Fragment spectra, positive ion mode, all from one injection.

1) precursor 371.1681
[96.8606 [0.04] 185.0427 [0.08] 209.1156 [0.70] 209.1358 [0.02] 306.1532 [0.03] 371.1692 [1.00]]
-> Composition C16H28NaO8+; not identified further.

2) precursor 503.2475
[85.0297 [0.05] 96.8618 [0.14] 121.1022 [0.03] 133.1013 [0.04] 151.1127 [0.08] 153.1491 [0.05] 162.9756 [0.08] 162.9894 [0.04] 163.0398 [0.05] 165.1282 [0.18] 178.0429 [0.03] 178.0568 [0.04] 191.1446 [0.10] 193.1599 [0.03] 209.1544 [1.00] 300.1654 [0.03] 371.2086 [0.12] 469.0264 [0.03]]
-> Likely formula C24H38O11 ([M+H]+, ion C24H39O11+).

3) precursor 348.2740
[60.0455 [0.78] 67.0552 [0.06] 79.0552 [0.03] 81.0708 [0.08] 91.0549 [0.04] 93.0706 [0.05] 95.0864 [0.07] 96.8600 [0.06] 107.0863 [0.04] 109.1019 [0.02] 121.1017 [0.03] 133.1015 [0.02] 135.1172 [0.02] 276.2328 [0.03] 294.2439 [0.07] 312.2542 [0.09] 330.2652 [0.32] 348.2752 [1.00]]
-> Composition C18H38NO5+; not identified further.

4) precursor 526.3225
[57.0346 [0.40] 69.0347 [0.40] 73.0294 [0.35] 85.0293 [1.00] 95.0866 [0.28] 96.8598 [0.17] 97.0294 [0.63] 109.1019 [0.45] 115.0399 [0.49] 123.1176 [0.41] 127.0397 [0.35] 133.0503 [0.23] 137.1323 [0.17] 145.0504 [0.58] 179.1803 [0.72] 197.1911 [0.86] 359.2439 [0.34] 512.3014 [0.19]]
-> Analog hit: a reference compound | CC(O)C=CC1C(C)CC(OC2OC(COC3OCC(O)(CO)C3O)C(O)C(O)C2O)CC1(C)C | [M+NH4]+ | delta +2.0157 | +H2. Formula C24H44O11, [M+NH4]+. The scaffold is a hypothesis. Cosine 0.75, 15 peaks.

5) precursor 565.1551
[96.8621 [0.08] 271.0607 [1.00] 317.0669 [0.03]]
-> Composition C26H29O14+; not identified further.
Structure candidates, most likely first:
- Apiin, O=c1cc(-c2ccc(O)cc2)oc2cc(OC3OC(CO)C(O)C(O)C3OC3OCC(O)(CO)C3O)cc(O)c12 as [M+H]+, p=0.30
- OCC1OC(OC2C(CO)OC(Oc3cc4c(O)cc(O)cc4[o+]c3-c3ccc(O)cc3)C(O)C2O)C(O)C1O as [M]+, p=0.06
- Pelargonidin 3-lathyroside, OCC1OC(Oc2cc3c(O)cc(O)cc3[o+]c2-c2ccc(O)cc2)C(OC2OCC(O)C(O)C2O)C(O)C1O as [M]+, p=0.06
- not listed, p=0.58

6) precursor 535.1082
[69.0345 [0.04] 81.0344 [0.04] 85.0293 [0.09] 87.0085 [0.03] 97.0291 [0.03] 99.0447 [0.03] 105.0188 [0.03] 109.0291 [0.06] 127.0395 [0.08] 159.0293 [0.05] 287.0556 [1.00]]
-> Composition C24H23O14+; not identified further.

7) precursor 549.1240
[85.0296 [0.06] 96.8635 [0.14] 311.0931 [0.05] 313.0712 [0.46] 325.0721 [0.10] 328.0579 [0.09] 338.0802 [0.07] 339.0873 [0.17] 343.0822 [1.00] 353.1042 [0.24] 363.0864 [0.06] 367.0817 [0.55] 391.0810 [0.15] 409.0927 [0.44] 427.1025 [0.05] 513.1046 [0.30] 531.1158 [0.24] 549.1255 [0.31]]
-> Level 3: related to the [M+H]+ ion of Isoscoparin, COc1cc(-c2cc(=O)c3c(O)c(C4OC(CO)C(O)C(O)C4O)c(O)cc3o2)ccc1O, with +C3H2O3 (+86.0004 Da). That gives C25H24O14 ([M+H]+). The link is tentative.

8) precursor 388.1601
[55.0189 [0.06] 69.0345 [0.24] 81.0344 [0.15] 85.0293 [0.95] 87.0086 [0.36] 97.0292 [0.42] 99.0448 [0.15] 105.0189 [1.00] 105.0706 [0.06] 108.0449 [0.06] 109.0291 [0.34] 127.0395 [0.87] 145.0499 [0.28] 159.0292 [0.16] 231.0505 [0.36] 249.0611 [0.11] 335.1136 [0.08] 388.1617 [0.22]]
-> Composition C17H26NO9+; not identified further.

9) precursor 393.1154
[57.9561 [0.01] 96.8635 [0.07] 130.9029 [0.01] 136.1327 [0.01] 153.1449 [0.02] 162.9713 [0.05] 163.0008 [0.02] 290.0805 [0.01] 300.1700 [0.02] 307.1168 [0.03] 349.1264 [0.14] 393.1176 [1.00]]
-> Likely formula C17H22O9 ([M+Na]+, ion C17H22NaO9+). This ion alone may not settle the call.

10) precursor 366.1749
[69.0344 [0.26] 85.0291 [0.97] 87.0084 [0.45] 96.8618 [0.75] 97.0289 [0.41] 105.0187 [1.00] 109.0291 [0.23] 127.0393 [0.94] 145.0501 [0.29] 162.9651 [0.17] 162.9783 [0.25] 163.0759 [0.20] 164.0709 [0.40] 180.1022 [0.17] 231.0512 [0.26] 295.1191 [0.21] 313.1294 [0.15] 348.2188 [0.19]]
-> Composition C15H28NO9+; not identified further.

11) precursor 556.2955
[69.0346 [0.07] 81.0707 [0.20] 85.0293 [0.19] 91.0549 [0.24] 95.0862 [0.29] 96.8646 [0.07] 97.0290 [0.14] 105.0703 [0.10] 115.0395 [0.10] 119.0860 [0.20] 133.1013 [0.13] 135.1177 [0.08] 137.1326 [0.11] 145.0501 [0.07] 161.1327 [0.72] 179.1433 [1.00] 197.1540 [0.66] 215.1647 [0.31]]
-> Likely formula C24H42O13 ([M+NH4]+, ion C24H46NO13+).

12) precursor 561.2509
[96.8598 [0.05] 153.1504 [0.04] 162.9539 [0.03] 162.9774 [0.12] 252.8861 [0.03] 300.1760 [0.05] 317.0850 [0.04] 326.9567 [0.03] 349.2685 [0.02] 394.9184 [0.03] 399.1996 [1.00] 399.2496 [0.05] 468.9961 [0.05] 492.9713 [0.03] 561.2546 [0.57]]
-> Likely formula C24H42O13 ([M+Na]+, ion C24H42NaO13+). This ion alone may not settle the call.
